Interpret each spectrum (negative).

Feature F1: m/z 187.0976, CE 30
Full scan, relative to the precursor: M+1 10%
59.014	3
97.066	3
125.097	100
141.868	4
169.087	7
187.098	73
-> Likely formula C9H16O4 ([M-H]-, ion C9H15O4-). Estimated probability 0.88. It comes off at 4.0 min.
Peak formulas, by exact mass: 125.097: C8H13O- loss of CH2O3; 169.087: C9H13O3- loss of H2O; 187.098: C9H15O4- (precursor)
Ranked candidates for C9H16O4 [M-H]-: Azelaic acid, O=C(O)CCCCCCCC(=O)O (29%); none of these (71%)

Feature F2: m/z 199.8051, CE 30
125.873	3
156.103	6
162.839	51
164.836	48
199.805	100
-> No annotation. It comes off at 4.0 min.

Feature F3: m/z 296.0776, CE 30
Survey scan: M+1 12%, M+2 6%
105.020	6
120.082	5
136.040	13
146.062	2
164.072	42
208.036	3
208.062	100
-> Likely formula C13H15NO7 ([M-H]-, ion C13H14NO7-). Likely class: Carboxylic acids and derivatives. Estimated probability 1.00. It comes off at 4.0 min.
Peak formulas, by exact mass: 105.020: C3H5O4- loss of C10H9NO3; 120.082: C8H10N- loss of C5H4O7; 136.040: C7H6NO2- loss of C6H8O5; 164.072: C9H10NO2- loss of C4H4O5; 208.062: C10H10NO4- loss of C3H4O3

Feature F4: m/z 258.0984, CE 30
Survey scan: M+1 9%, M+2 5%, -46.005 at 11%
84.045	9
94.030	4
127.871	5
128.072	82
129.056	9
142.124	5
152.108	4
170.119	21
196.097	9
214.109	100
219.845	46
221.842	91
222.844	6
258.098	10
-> The ion is C11H16NO6-. Likely class: Carboxylic acids and derivatives. Estimated probability 1.00. It comes off at 4.0 min.
Peak formulas, by exact mass: 84.045: C4H6NO- loss of C7H10O5; 94.030: C5H4NO- loss of C6H12O5; 128.072: C6H10NO2- loss of C5H6O4; 129.056: C6H9O3- loss of C5H7NO3; 142.124: C8H16NO- loss of C3O5; 152.108: C9H14NO- loss of C2H2O5; 170.119: C9H16NO2- loss of C2O4; 196.097: C10H14NO3- loss of CH2O3; 214.109: C10H16NO4- loss of CO2; 258.098: C11H16NO6- (precursor)

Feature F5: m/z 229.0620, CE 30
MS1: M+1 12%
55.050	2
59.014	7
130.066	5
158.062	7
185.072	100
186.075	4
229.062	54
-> Likely formula C12H10N2O3 ([M-H]-, ion C12H9N2O3-). Estimated probability 0.98. It comes off at 4.0 min.
Peak formulas, by exact mass: 59.014: C2H3O2- loss of C10H6N2O; 130.066: C9H8N- loss of C3HNO3; 158.062: C10H8NO- loss of C2HNO2; 185.072: C11H9N2O- loss of CO2; 229.062: C12H9N2O3- (precursor)
Ranked candidates for C12H10N2O3 [M-H]-: O=C1NC(C(=O)O)Cc2c[nH]c3cccc1c23 (25%); O=C1NC(C(=O)O)Cc2c1[nH]c1ccccc21 (21%); none of these (54%)

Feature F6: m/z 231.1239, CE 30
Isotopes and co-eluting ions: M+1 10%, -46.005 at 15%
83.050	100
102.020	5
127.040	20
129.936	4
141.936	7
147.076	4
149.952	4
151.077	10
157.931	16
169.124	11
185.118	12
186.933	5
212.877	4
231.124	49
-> The ion is C11H19O5-. Estimated probability 1.00. It comes off at 4.0 min.
Peak formulas, by exact mass: 83.050: C5H7O- loss of C6H12O4; 127.040: C6H7O3- loss of C5H12O2; 151.077: C9H11O2- loss of C2H8O3; 169.124: C10H17O2- loss of CH2O3; 185.118: C10H17O3- loss of CH2O2; 231.124: C11H19O5- (precursor)

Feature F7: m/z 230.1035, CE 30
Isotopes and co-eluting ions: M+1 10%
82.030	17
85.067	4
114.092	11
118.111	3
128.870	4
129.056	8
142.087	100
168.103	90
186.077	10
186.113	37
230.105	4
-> Likely formula C10H17NO5 ([M-H]-, ion C10H16NO5-). Likely class: Carboxylic acids and derivatives. Estimated probability 0.99. It comes off at 4.0 min.
Peak formulas, by exact mass: 82.030: C4H4NO- loss of C6H12O4; 114.092: C6H12NO- loss of C4H4O4; 129.056: C6H9O3- loss of C4H7NO2; 142.087: C7H12NO2- loss of C3H4O3; 168.103: C9H14NO2- loss of CH2O3; 186.077: C8H12NO4- loss of C2H4O; 186.113: C9H16NO3- loss of CO2; 230.105: C10H16NO5- (precursor)

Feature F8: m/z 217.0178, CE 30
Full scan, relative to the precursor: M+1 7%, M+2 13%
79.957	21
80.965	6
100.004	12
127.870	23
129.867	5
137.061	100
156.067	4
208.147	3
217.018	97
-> Likely formula C8H10O5S ([M-H]-, ion C8H9O5S-). Likely class: Organic sulfuric acids and derivatives. Estimated probability 1.00. It comes off at 4.1 min.
Peak formulas, by exact mass: 80.965: HO3S- loss of C8H8O2; 137.061: C8H9O2- loss of SO3; 217.018: C8H9O5S- (precursor)
Ranked candidates for C8H10O5S [M-H]-: Tyrosol 4-sulfate, O=S(=O)(O)Oc1ccc(CCO)cc1 (22%); (5-ethyl-2-hydroxyphenyl)oxidanesulfonic acid, CCc1ccc(O)c(OS(=O)(=O)O)c1 (6%); 2-(methoxymethyl)phenyl hydrogen sulfate, COCc1ccccc1OS(=O)(=O)O (3%); none of these (69%)

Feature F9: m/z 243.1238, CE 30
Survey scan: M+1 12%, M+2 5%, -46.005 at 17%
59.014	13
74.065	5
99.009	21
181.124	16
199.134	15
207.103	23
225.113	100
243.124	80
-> 4-Oxododecanedioic acid, C12H20O5, [M-H]-, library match (level 2). SMILES O=C(O)CCCCCCCC(=O)CCC(=O)O Shorthand FA 12:2;O3. Class: Keto acids and derivatives. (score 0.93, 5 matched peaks). It comes off at 4.1 min.
Peak formulas, by exact mass: 99.009: C4H3O3- from *C(=O)CCC(=O)O; 181.124: C11H17O2- loss of CH2O3; 199.134: C11H19O3- loss of CO2; 207.103: C12H15O3- loss of 2 H2O; 225.113: C12H17O4- loss of H2O; 243.124: C12H19O5- (precursor)

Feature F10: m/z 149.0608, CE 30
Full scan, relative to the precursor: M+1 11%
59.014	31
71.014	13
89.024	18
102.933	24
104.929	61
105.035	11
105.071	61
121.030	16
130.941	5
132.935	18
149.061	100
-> Likely formula C9H10O2 ([M-H]-, ion C9H9O2-). Estimated probability 0.99. It comes off at 4.1 min.
Peak formulas, by exact mass: 59.014: C2H3O2- loss of C7H6; 71.014: C3H3O2- loss of C6H6; 105.035: C7H5O- loss of C2H4O; 105.071: C8H9- loss of CO2; 121.030: C7H5O2- loss of C2H4; 149.061: C9H9O2- (precursor)
Ranked candidates for C9H10O2 [M-H]-: Hydrocinnamic acid, O=C(O)CCc1ccccc1 (20%); Hydratropic acid, CC(C(=O)O)c1ccccc1 (11%); 3,5-dimethylbenzoic acid, Cc1cc(C)cc(C(=O)O)c1 (4%); 2,4-dimethylbenzoic acid, Cc1ccc(C(=O)O)c(C)c1 (3%); none of these (62%)

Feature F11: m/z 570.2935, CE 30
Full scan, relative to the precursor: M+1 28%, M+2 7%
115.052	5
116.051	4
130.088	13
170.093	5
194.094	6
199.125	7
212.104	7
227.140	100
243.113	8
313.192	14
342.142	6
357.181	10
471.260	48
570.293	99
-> Likely formula C29H41N5O7 ([M-H]-, ion C29H40N5O7-). Estimated probability 1.00. It comes off at 4.1 min.
Peak formulas, by exact mass: 115.052: C4H7N2O2-; 116.051: C8H6N-; 130.088: C6H12NO2-; 170.093: C7H12N3O2-; 194.094: C9H12N3O2-; 212.104: C9H14N3O3-; 227.140: C11H19N2O3-; 313.192: C19H25N2O2-; 342.142: C13H20N5O6-; 357.181: C20H25N2O4-; 471.260: C25H35N4O5- loss of C4H5NO2; 570.293: C29H40N5O7- (precursor)

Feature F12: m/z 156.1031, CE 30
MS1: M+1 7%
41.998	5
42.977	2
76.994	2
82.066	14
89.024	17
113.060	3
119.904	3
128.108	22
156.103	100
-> The ion is C8H14NO2-. Estimated probability 1.00. It comes off at 4.1 min.
Peak formulas, by exact mass: 41.998: CNO- loss of C7H14O; 82.066: C5H8N- loss of C3H6O2; 113.060: C6H9O2- loss of C2H5N; 128.108: C7H14NO- loss of CO; 156.103: C8H14NO2- (precursor)

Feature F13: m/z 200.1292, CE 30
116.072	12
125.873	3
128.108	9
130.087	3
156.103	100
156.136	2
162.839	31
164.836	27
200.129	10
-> Likely formula C10H19NO3 ([M-H]-, ion C10H18NO3-). Likely class: Carboxylic acids and derivatives. Estimated probability 0.92. It comes off at 4.1 min.
Peak formulas, by exact mass: 116.072: C5H10NO2- loss of C5H8O; 128.108: C7H14NO- loss of C3H4O2; 156.103: C8H14NO2- loss of C2H4O; 200.129: C10H18NO3- (precursor)

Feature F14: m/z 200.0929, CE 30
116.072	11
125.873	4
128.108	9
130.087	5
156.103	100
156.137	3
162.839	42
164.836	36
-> Likely formula C9H15NO4 ([M-H]-, ion C9H14NO4-). Estimated probability 0.98. It comes off at 4.1 min.
Peak formulas, by exact mass: 116.072: C5H10NO2- loss of C4H4O2; 128.108: C7H14NO- loss of C2O3; 130.087: C6H12NO2- loss of C3H2O2; 156.103: C8H14NO2- loss of CO2

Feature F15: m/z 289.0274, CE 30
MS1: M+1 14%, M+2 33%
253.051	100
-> Likely formula C15H10O4 ([M+Cl]-, ion C15H10ClO4-). Estimated probability 0.92. It comes off at 4.2 min.
Peak formulas, by exact mass: 253.051: C15H9O4- loss of HCl
Ranked candidates for C15H10O4 [M+Cl]-: Chrysin, O=c1cc(-c2ccccc2)oc2cc(O)cc(O)c12 (13%); none of these (87%)

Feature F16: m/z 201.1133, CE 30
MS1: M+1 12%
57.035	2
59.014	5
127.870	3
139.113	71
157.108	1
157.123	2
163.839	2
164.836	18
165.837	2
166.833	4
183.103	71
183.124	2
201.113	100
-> Neutral formula C10H18O4 ([M-H]-); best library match Sebacic acid, SMILES O=C(O)CCCCCCCCC(=O)O. Class: Fatty Acyls. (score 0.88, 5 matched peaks). It comes off at 4.2 min.
Peak formulas, by exact mass: 57.035: C3H5O- loss of C7H12O3; 139.113: C9H15O- loss of CH2O3; 157.123: C9H17O2- loss of CO2; 183.103: C10H15O3- loss of H2O; 201.113: C10H17O4- (precursor)

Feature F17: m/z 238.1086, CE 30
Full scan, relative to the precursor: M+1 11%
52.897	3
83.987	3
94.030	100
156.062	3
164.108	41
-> Likely formula C12H17NO4 ([M-H]-, ion C12H16NO4-). Estimated probability 0.90. It comes off at 4.2 min.
Peak formulas, by exact mass: 94.030: C5H4NO- loss of C7H12O3; 164.108: C10H14NO- loss of C2H2O3

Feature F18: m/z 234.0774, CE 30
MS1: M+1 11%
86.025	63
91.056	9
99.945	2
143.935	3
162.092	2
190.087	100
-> Likely formula C12H13NO4 ([M-H]-, ion C12H12NO4-). Likely class: Carboxylic acids and derivatives. Estimated probability 0.98. It comes off at 4.2 min.
Peak formulas, by exact mass: 86.025: C3H4NO2- loss of C9H8O2; 91.056: C7H7- loss of C5H5NO4; 190.087: C11H12NO2- loss of CO2
Ranked candidates for C12H13NO4 [M-H]-: 2-(2-oxopropanoylamino)-3-phenylpropanoic acid, CC(=O)C(=O)NC(Cc1ccccc1)C(=O)O (29%); 2-[[(2S)-oxirane-2-carbonyl]amino]-3-phenylpropanoic acid, O=C(O)C(Cc1ccccc1)NC(=O)C1CO1 (5%); 2-(2-carboxyethylideneamino)-3-phenylpropanoic acid, O=C(O)CC=NC(Cc1ccccc1)C(=O)O (4%); none of these (62%)

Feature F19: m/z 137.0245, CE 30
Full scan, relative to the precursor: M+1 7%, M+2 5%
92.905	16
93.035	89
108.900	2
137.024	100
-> Likely formula C7H6O3 ([M-H]-, ion C7H5O3-). Estimated probability 0.97. It comes off at 4.2 min.
Peak formulas, by exact mass: 93.035: C6H5O- loss of CO2; 137.024: C7H5O3- (precursor)
Ranked candidates for C7H6O3 [M-H]-: Salicylic acid, O=C(O)c1ccccc1O (35%); 4-Hydroxybenzoic acid, O=C(O)c1ccc(O)cc1 (20%); 3-hydroxybenzoic acid, O=C(O)c1cccc(O)c1 (5%); none of these (40%)

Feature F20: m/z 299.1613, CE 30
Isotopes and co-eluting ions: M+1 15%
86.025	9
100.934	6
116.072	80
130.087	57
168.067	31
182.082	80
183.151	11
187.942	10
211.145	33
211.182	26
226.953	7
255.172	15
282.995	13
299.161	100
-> Likely formula C14H24N2O5 ([M-H]-, ion C14H23N2O5-). Likely class: Carboxylic acids and derivatives. Estimated probability 0.97. It comes off at 4.2 min.
Peak formulas, by exact mass: 86.025: C3H4NO2-; 116.072: C5H10NO2- loss of C9H13NO3; 130.087: C6H12NO2- loss of C8H11NO3; 168.067: C8H10NO3- loss of C6H13NO2; 182.082: C9H12NO3- loss of C5H11NO2; 183.151: C10H19N2O- loss of C4H4O4; 211.145: C11H19N2O2- loss of C3H4O3; 211.182: C12H23N2O- loss of C2O4; 299.161: C14H23N2O5- (precursor)

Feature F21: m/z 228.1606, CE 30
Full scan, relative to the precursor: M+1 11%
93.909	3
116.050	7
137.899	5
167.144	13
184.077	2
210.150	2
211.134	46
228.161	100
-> Likely formula C12H23NO3 ([M-H]-, ion C12H22NO3-). Likely class: Fatty Acyls. Estimated probability 0.97. It comes off at 4.3 min.
Peak formulas, by exact mass: 116.050: C8H6N- loss of C4H16O3; 167.144: C11H19O- loss of CH3NO2; 210.150: C12H20NO2- loss of H2O; 211.134: C12H19O3- loss of NH3; 228.161: C12H22NO3- (precursor)
Ranked candidates for C12H23NO3 [M-H]-: 12-amino-12-oxododecanoic acid, NC(=O)CCCCCCCCCCC(=O)O (in silico) (12%); none of these (88%)

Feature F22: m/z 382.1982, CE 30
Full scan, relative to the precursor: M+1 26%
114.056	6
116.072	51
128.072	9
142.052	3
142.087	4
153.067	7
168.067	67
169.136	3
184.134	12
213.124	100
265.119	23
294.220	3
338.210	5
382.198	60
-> The ion is C18H28N3O6-. Estimated probability 1.00. It comes off at 4.3 min.
Peak formulas, by exact mass: 114.056: C5H8NO2-; 116.072: C5H10NO2-; 128.072: C6H10NO2-; 153.067: C7H9N2O2-; 168.067: C8H10NO3-; 184.134: C10H18NO2- loss of C8H10N2O4; 213.124: C10H17N2O3- loss of C8H11NO3; 265.119: C13H17N2O4- loss of C5H11NO2; 338.210: C17H28N3O4- loss of CO2; 382.198: C18H28N3O6- (precursor)

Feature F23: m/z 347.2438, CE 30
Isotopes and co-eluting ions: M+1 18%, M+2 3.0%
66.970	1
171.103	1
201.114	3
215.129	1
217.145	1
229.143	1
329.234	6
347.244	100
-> Likely formula C18H36O6 ([M-H]-, ion C18H35O6-). Likely class: Fatty Acyls. Estimated probability 0.99. It comes off at 4.3 min.
Peak formulas, by exact mass: 171.103: C9H15O3- loss of C9H20O3; 201.114: C10H17O4- loss of C8H18O2; 215.129: C11H19O4- loss of C7H16O2; 217.145: C11H21O4- loss of C7H14O2; 329.234: C18H33O5- loss of H2O; 347.244: C18H35O6- (precursor)
Ranked candidates for C18H36O6 [M-H]-: 9,10,12,13-Tetrahydroxyoctadecanoic acid, CCCCCC(O)C(O)CC(O)C(O)CCCCCCCC(=O)O (17%); 9,10,11,12-tetrahydroxyoctadecanoic acid, CCCCCCC(O)C(O)C(O)C(O)CCCCCCCC(=O)O (6%); none of these (77%)

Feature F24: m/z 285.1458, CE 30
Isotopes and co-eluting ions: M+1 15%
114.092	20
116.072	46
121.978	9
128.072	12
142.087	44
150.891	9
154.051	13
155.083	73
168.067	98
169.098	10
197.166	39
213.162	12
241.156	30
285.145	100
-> Likely formula C13H22N2O5 ([M-H]-, ion C13H21N2O5-). Likely class: Carboxylic acids and derivatives. Estimated probability 0.99. It comes off at 4.3 min.
Peak formulas, by exact mass: 114.092: C6H12NO- loss of C7H9NO4; 116.072: C5H10NO2- loss of C8H11NO3; 128.072: C6H10NO2- loss of C7H11NO3; 142.087: C7H12NO2- loss of C6H9NO3; 154.051: C7H8NO3- loss of C6H13NO2; 155.083: C7H11N2O2- loss of C6H10O3; 168.067: C8H10NO3- loss of C5H11NO2; 169.098: C8H13N2O2- loss of C5H8O3; 197.166: C11H21N2O- loss of C2O4; 213.162: C11H21N2O2- loss of C2O3; 241.156: C12H21N2O3- loss of CO2; 285.145: C13H21N2O5- (precursor)
Ranked candidates for C13H22N2O5 [M-H]-: CCC(C)C(=O)C(=O)NCC(=O)NC(C(=O)O)C(C)C (in silico) (8%); CC(C)CC(=O)C(=O)NCC(=O)NC(C(=O)O)C(C)C (in silico) (6%); none of these (86%)

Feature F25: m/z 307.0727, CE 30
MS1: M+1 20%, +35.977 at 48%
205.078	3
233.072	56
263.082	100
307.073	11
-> The ion is C17H11N2O4-. Likely class: Harmala alkaloids. Estimated probability 1.00. It comes off at 4.3 min.
Peak formulas, by exact mass: 233.072: C15H9N2O- loss of C2H2O3; 263.082: C16H11N2O2- loss of CO2; 307.073: C17H11N2O4- (precursor)

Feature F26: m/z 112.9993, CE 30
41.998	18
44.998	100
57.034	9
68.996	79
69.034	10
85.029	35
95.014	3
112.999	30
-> Likely formula C3H2N2O3 ([M-H]-, ion C3HN2O3-). Estimated probability 0.97. It comes off at 4.3 min.
Peak formulas, by exact mass: 41.998: CNO- loss of C2HNO2; 44.998: CHO2- loss of C2N2O; 112.999: C3HN2O3- (precursor)
Ranked candidates for C3H2N2O3 [M-H]-: Parabanic acid, O=C1NC(=O)C(=O)N1 (35%); pyrazolidine-3,4,5-trione, O=C1NNC(=O)C1=O (8%); none of these (57%)

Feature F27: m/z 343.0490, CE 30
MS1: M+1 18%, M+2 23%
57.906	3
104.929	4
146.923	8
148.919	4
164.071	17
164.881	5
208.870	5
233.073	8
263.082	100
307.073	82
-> Likely formula C17H12N2O4 ([M+Cl]-, ion C17H12ClN2O4-). Likely class: Harmala alkaloids. Estimated probability 0.99. It comes off at 4.3 min.
Peak formulas, by exact mass: 233.073: C15H9N2O- loss of C2H3ClO3; 263.082: C16H11N2O2- loss of CHClO2; 307.073: C17H11N2O4- loss of HCl
Ranked candidates for C17H12N2O4 [M+Cl]-: Flazin, O=C(O)c1cc2c([nH]c3ccccc32)c(-c2ccc(CO)o2)n1 (46%); none of these (54%)

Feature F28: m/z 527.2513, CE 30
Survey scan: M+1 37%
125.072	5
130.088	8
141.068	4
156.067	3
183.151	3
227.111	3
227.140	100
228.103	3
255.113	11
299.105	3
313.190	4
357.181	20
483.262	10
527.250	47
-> Likely formula C27H36N4O7 ([M-H]-, ion C27H35N4O7-). Estimated probability 0.91. It comes off at 4.3 min.
Peak formulas, by exact mass: 125.072: C6H9N2O-; 130.088: C6H12NO2-; 227.140: C11H19N2O3-; 255.113: C15H15N2O2-; 357.181: C20H25N2O4- loss of C7H10N2O3; 483.262: C26H35N4O5- loss of CO2; 527.250: C27H35N4O7- (precursor)

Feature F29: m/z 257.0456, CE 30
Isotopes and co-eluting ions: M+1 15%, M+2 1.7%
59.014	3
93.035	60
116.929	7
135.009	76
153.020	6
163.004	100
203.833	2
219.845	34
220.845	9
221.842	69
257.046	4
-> Likely formula C14H10O5 ([M-H]-, ion C14H9O5-). Estimated probability 0.99. It comes off at 4.3 min.
Peak formulas, by exact mass: 93.035: C6H5O- loss of C8H4O4; 153.020: C7H5O4- loss of C7H4O; 257.046: C14H9O5- (precursor)

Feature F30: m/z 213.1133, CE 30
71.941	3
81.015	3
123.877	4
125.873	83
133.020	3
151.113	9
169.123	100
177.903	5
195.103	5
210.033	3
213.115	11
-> Likely formula C11H18O4 ([M-H]-, ion C11H17O4-). Estimated probability 0.98. It comes off at 4.3 min.
Peak formulas, by exact mass: 151.113: C10H15O- loss of CH2O3; 169.123: C10H17O2- loss of CO2; 195.103: C11H15O3- loss of H2O; 213.115: C11H17O4- (precursor)

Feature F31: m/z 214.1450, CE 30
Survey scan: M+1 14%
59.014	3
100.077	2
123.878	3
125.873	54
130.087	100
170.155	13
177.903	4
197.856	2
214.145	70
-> Likely formula C11H21NO3 ([M-H]-, ion C11H20NO3-). Likely class: Carboxylic acids and derivatives. Estimated probability 0.99. It comes off at 4.4 min.
Peak formulas, by exact mass: 130.087: C6H12NO2- loss of C5H8O; 170.155: C10H20NO- loss of CO2; 214.145: C11H20NO3- (precursor)
Ranked candidates for C11H21NO3 [M-H]-: 4-methyl-2-(pentanoylamino)pentanoic acid, CCCCC(=O)NC(CC(C)C)C(=O)O (in silico) (8%); 4-methyl-2-(2-methylbutanoylamino)pentanoic acid, CCC(C)C(=O)NC(CC(C)C)C(=O)O (3%); none of these (89%)

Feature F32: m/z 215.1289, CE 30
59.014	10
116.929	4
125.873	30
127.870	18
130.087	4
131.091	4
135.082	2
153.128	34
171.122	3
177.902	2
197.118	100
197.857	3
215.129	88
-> Likely formula C11H20O4 ([M-H]-, ion C11H19O4-). Likely class: Fatty Acyls. Estimated probability 1.00. It comes off at 4.4 min.
Peak formulas, by exact mass: 59.014: C2H3O2- loss of C9H16O2; 153.128: C10H17O- loss of CH2O3; 197.118: C11H17O3- loss of H2O; 215.129: C11H19O4- (precursor)
Ranked candidates for C11H20O4 [M-H]-: Undecanedioic acid, O=C(O)CCCCCCCCCC(=O)O (25%); 3,3,5,5-tetramethylheptanedioic acid, CC(C)(CC(=O)O)CC(C)(C)CC(=O)O (5%); none of these (70%)

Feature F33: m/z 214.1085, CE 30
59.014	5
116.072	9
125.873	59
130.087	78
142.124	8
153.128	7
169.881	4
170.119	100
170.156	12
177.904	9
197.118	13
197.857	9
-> Likely formula C10H17NO4 ([M-H]-, ion C10H16NO4-). Estimated probability 0.97. It comes off at 4.4 min.
Peak formulas, by exact mass: 59.014: C2H3O2- loss of C8H13NO2; 116.072: C5H10NO2- loss of C5H6O2; 130.087: C6H12NO2- loss of C4H4O2; 142.124: C8H16NO- loss of C2O3; 170.119: C9H16NO2- loss of CO2
Ranked candidates for C10H17NO4 [M-H]-: 4-methyl-2-(2-oxobutanoylamino)pentanoic acid, CCC(=O)C(=O)NC(CC(C)C)C(=O)O (30%); 4-methyl-2-(4-oxobutanoylamino)pentanoic acid, CC(C)CC(NC(=O)CCC=O)C(=O)O (8%); CCC(=O)C(=O)NC(C(=O)O)C(C)CC (in silico) (6%); Dihydrokainic acid, CC(C)C1CNC(C(=O)O)C1CC(=O)O (3%); none of these (53%)

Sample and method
Organism: Lacticaseibacillus casei
Instrument: Thermo Orbitrap Exploris 120
Study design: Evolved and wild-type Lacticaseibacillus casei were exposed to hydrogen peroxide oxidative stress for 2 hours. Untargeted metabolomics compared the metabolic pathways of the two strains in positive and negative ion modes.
Sample metadata: medium: MRS; dose: 1.5 mM; material: bacterial cells; genotype: wild type; time: 2 hours; method: negative ion mode, reversed phase; treatment: hydrogen peroxide oxidative stress
Data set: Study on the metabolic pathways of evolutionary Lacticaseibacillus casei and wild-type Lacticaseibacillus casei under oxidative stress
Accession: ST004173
